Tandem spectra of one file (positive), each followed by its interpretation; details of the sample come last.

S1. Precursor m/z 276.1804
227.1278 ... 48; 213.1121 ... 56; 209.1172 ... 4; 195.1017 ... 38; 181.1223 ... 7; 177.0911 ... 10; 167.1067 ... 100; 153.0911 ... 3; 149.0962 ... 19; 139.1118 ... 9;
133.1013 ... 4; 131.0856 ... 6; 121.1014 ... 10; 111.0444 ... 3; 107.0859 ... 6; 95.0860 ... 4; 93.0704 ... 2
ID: Assigned ions: 227.1278 C12H19O4+, 213.1121 C11H17O4+, 195.1017 C11H15O3+, 167.1067 C10H15O2+. Ion C13H26NO5+, likely [M+NH4]+ of C13H22O5; structure open. Estimated probability 1.00. Eluted at 8.2 min.
Structure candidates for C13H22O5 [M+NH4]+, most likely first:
- 0.43 dimethyl 4-oxoundecanedioate, COC(=O)CCCCCCC(=O)CCC(=O)OC
- 0.09 dimethyl 6-oxoundecanedioate, COC(=O)CCCCC(=O)CCCCC(=O)OC
- 0.06 dimethyl 5-oxoundecanedioate, COC(=O)CCCCCC(=O)CCCC(=O)OC
- 0.06 dimethyl 2-(4-oxobutyl)heptanedioate, COC(=O)CCCCC(CCCC=O)C(=O)OC
- 0.36 none of these

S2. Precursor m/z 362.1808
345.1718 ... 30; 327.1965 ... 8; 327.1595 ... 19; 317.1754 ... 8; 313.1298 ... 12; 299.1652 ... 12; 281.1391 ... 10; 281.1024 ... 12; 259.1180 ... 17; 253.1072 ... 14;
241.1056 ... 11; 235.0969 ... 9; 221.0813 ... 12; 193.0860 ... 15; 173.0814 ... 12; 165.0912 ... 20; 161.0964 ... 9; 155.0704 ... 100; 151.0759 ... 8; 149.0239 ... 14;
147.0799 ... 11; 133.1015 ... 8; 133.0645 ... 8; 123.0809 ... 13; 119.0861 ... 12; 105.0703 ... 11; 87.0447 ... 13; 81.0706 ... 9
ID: Assigned ions: 259.1180 C12H19O6+, 253.1072 C13H17O5+, 193.0860 C11H13O3+, 165.0912 C10H13O2+, 155.0704 C8H11O3+, 149.0239 C8H5O3+. Ion C16H28NO8+, likely [M+NH4]+ of C16H24O8; structure open. Estimated probability 0.91. Eluted at 8.1 min.
Structure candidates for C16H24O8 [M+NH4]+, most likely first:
- 0.26 CC1CC(=O)OC(C)CC(=O)OC(C)CC(=O)OC(C)CC(=O)O1
- 0.74 none of these

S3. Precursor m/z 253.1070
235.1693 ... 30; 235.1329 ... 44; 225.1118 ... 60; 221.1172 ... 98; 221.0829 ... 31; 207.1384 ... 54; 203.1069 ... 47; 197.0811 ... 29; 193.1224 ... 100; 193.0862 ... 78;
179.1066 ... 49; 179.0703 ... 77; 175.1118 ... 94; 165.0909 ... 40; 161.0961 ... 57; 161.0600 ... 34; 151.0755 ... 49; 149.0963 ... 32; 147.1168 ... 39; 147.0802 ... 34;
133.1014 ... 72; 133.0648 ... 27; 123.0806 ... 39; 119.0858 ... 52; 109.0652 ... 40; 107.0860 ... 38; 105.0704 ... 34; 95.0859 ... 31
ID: Fragments: 193.0862 C11H13O3+, 175.1118 C12H15O+. Ion formula C13H17O5+; adduct and structure open. Estimated probability 0.99. Eluted at 8.1 min.

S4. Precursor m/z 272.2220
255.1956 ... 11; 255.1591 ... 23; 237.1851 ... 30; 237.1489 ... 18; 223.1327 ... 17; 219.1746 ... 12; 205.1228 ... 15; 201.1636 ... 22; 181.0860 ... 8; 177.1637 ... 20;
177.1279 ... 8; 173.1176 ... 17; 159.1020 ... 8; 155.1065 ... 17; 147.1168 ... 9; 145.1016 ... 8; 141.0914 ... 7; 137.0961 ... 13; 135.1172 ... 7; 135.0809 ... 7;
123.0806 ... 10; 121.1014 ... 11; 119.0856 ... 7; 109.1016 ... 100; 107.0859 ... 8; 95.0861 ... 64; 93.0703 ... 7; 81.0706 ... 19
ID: Ion C15H30NO3+, likely [M+NH4]+ of C15H26O3; structure open. Estimated probability 0.92. Eluted at 8.1 min.

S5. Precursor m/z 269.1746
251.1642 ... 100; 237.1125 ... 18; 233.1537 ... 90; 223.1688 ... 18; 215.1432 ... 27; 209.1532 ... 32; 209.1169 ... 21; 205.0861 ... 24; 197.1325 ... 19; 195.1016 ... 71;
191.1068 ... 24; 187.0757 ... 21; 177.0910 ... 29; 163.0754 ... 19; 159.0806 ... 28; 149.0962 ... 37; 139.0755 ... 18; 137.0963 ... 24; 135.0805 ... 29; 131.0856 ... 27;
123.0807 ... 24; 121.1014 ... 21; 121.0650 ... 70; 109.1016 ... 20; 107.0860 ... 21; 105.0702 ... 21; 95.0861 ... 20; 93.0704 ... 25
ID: Peaks explained: 251.1642 C15H23O3+, 233.1537 C15H21O2+, 195.1016 C11H15O3+, 121.0650 C8H9O+. Ion formula C15H25O4+; adduct and structure open. Estimated probability 0.99. Eluted at 8.1 min.

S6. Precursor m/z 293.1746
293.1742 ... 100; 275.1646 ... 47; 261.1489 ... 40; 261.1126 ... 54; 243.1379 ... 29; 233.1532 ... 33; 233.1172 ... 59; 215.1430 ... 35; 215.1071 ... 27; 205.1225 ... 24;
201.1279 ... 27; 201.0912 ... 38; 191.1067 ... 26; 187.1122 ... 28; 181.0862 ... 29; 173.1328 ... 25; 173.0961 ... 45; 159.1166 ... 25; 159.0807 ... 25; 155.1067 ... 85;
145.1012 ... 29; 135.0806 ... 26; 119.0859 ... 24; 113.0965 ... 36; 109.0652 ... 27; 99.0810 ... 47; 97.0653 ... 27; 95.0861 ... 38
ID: Main product ions: 275.1646 C17H23O3+, 261.1489 C16H21O3+, 233.1172 C14H17O3+, 173.0961 C12H13O+, 155.1067 C9H15O2+, 99.0810 C6H11O+. Ion formula C17H25O4+; adduct and structure open. Estimated probability 1.00. Eluted at 8.1 min.

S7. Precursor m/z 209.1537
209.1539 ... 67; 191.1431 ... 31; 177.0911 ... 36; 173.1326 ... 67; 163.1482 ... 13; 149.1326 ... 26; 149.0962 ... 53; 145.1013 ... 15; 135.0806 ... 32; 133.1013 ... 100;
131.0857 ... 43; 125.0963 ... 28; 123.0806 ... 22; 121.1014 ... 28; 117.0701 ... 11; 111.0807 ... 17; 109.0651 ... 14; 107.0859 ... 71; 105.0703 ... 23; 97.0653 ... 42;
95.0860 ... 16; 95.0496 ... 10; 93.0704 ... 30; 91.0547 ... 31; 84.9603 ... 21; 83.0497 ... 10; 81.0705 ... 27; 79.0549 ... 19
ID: Ion formula C13H21O2+; adduct and structure open. May be an in-source fragment. Estimated probability 1.00. Eluted at 8.1 min.

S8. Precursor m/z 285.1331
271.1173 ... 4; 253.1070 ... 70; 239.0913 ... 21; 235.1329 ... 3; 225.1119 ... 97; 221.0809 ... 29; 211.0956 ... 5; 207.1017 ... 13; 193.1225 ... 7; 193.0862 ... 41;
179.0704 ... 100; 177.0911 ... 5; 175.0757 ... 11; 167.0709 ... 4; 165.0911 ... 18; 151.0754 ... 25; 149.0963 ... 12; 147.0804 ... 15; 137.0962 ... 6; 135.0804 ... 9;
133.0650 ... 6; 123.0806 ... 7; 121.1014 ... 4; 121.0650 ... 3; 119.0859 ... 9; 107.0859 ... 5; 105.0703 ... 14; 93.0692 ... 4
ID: Fragment formulas: 253.1070 C13H17O5+, 225.1119 C12H17O4+, 221.0809 C12H13O4+, 193.0862 C11H13O3+, 179.0704 C10H11O3+, 151.0754 C9H11O2+. Ion C14H21O6+, likely [M+H]+ of C14H20O6; structure open. Estimated probability 0.99. Eluted at 8.1 min.

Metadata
Source given for the study: environmental samples
MS platform: Q Exactive
Method: acidic mobile phase
Setting: surface seawater, pier
Material: seawater dissolved organic matter
Title: 2D-DOM I
MassIVE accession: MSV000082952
